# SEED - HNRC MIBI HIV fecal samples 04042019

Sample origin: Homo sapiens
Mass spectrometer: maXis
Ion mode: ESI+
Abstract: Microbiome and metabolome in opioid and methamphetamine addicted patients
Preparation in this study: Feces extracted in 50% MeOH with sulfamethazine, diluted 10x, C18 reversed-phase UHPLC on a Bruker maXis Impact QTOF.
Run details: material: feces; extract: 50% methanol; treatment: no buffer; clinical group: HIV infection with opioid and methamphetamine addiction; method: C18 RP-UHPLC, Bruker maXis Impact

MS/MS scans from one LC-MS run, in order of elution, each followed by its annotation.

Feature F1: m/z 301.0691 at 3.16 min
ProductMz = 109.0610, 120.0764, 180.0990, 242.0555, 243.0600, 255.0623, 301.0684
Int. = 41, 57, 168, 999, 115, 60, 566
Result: The ion is C16H13O6+. Confidence 0.95.
Peak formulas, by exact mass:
301.0684 precursor
255.0623 C15H11O4+
242.0555 C14H10O4+•

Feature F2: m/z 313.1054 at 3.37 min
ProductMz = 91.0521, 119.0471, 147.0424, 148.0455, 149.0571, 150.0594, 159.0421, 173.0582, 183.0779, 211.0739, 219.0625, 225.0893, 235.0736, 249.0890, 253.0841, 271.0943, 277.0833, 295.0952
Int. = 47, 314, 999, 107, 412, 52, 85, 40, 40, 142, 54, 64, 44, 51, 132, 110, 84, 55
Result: The ion is C18H17O5+. Confidence 0.99.
Peak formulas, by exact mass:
295.0952 C18H15O4+
277.0833 C18H13O3+
271.0943 C16H15O4+
253.0841 C16H13O3+
249.0890 C17H13O2+
235.0736 C16H11O2+
225.0893 C15H13O2+
219.0625 C12H11O4+
211.0739 C14H11O2+
183.0779 C13H11O+
173.0582 C11H9O2+
159.0421 C10H7O2+
149.0571 C9H9O2+
147.0424 C9H7O2+
119.0471 C8H7O+

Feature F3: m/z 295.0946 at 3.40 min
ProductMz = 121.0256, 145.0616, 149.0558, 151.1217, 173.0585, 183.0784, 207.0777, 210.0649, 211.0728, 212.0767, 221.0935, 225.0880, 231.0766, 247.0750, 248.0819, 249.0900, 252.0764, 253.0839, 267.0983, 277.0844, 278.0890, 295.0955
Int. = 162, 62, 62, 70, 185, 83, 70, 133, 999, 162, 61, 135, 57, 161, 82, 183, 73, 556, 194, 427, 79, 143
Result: The ion is C18H15O4+. Confidence 0.97.
Peak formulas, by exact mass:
295.0955 precursor
277.0844 C18H13O3+
267.0983 C17H15O3+
253.0839 C16H13O3+
249.0900 C17H13O2+
231.0766 C17H11O+
225.0880 C15H13O2+
221.0935 C16H13O+
211.0728 C14H11O2+
210.0649 C14H10O2+•
207.0777 C15H11O+
183.0784 C13H11O+
173.0585 C11H9O2+

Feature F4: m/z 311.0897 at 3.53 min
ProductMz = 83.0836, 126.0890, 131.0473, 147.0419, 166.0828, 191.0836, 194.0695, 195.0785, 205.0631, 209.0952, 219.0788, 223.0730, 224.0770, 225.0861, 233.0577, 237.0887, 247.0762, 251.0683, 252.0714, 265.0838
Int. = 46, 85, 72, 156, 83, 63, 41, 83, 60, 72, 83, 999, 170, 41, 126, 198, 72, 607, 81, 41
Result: The ion is C18H15O5+. Confidence 0.99.
Peak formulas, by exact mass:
265.0838 C17H13O3+
251.0683 C16H11O3+
237.0887 C16H13O2+
233.0577 C16H9O2+
223.0730 C15H11O2+
219.0788 C16H11O+
205.0631 C15H9O+
195.0785 C14H11O+
191.0836 C15H11+
147.0419 C9H7O2+
131.0473 C9H7O+

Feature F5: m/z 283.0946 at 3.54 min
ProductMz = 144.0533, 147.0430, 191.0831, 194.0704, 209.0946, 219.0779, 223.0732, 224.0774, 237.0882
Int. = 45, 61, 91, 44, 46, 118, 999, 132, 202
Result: The ion is C17H15O4+. Confidence 1.00.
Peak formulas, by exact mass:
237.0882 C16H13O2+
223.0732 C15H11O2+
219.0779 C16H11O+
209.0946 C15H13O+
191.0831 C15H11+
147.0430 C9H7O2+

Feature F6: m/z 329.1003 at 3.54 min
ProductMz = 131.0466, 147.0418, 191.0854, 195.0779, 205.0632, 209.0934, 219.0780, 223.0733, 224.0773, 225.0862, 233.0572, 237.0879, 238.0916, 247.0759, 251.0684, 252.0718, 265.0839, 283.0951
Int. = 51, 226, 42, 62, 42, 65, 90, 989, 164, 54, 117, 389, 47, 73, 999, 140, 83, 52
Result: Ion C18H17O6+, likely [M+H]+ of C18H16O6; structure open. Confidence 0.95.
Peak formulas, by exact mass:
283.0951 C17H15O4+
265.0839 C17H13O3+
251.0684 C16H11O3+
237.0879 C16H13O2+
233.0572 C16H9O2+
223.0733 C15H11O2+
219.0780 C16H11O+
209.0934 C15H13O+
205.0632 C15H9O+
195.0779 C14H11O+
147.0418 C9H7O2+

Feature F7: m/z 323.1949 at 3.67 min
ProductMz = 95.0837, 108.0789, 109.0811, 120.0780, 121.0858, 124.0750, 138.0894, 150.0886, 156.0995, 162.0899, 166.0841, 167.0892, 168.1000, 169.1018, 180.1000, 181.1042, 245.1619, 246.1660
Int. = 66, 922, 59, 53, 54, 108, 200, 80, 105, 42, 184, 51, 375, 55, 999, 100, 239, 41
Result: Best ion formula, uncertain: C17H27N2O4+. Confidence 0.64.
Peak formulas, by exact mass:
245.1619 C15H21N2O+
180.1000 C10H14NO2+
168.1000 C9H14NO2+
166.0841 C9H12NO2+
162.0899 C10H12NO+
156.0995 C8H14NO2+
138.0894 C8H12NO+
124.0750 C7H10NO+
108.0789 C7H10N+
95.0837 C7H11+

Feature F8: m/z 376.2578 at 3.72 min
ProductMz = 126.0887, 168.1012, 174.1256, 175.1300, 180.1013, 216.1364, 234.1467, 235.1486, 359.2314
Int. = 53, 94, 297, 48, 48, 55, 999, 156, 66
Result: Ion C21H34N3O3+, likely [M+H]+ of C21H33N3O3; structure open. Confidence 0.92.
Peak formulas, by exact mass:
359.2314 C21H31N2O3+
234.1467 C14H20NO2+
216.1364 C14H18NO+
174.1256 C12H16N+

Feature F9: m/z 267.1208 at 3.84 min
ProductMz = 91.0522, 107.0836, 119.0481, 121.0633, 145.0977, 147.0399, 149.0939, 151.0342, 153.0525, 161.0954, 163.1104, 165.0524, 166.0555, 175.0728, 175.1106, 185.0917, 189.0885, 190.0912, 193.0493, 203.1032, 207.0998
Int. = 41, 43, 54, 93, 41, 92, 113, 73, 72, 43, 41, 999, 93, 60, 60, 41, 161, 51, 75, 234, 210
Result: The ion is C14H19O5+. Confidence 0.98.
Peak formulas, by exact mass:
207.0998 C12H15O3+
203.1032 C13H15O2+
189.0885 C12H13O2+
175.1106 C12H15O+
175.0728 C11H11O2+
165.0524 C9H9O3+
163.1104 C11H15O+
153.0525 C8H9O3+
149.0939 C10H13O+
121.0633 C8H9O+
119.0481 C8H7O+
107.0836 C8H11+

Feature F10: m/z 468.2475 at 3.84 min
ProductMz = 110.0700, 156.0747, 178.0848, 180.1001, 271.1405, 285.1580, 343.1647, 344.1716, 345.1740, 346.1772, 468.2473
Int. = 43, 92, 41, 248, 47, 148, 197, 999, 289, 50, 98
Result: The ion is C26H34N3O5+. Possibly formed in the source. Confidence 0.91.
Peak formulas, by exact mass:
468.2473 precursor
343.1647 C24H23O2+
285.1580 C17H21N2O2+
271.1405 C16H19N2O2+
180.1001 C10H14NO2+
178.0848 C10H12NO2+
156.0747 C6H10N3O2+
110.0700 C5H8N3+

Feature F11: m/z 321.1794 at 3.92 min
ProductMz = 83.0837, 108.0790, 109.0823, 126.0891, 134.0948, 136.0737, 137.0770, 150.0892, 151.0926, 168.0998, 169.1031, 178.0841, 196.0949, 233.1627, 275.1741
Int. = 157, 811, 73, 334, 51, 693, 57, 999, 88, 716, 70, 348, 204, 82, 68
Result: The ion is C17H25N2O4+. Confidence 1.00.
Peak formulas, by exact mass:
275.1741 C16H23N2O2+
233.1627 C14H21N2O+
196.0949 C10H14NO3+
178.0841 C10H12NO2+
168.0998 C9H14NO2+
150.0892 C9H12NO+
136.0737 C8H10NO+
134.0948 C9H12N+
126.0891 C7H12NO+
108.0790 C7H10N+
83.0837 C6H11+

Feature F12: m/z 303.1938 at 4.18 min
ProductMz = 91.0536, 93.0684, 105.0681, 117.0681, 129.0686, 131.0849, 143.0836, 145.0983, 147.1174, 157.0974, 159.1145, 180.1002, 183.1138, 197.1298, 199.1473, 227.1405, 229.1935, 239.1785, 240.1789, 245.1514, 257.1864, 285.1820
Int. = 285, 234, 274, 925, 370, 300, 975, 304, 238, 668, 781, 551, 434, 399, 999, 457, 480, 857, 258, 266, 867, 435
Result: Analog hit: a known compound | CC1(C(=O)O)CCCC2(C)C1CCC13CC(CCC21)C1(CO)OC31 | [M+H-H2O]+ | delta -14.0157 | -CH2. That gives C19H27O3+. The link is tentative.
Peak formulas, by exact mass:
285.1820 C19H25O2+
257.1864 C18H25O+
229.1935 C17H25+
199.1473 C15H19+
197.1298 C15H17+
183.1138 C14H15+
159.1145 C12H15+
143.0836 C11H11+
131.0849 C10H11+
129.0686 C10H9+
117.0681 C9H9+
105.0681 C8H9+
93.0684 C7H9+
91.0536 C7H7+
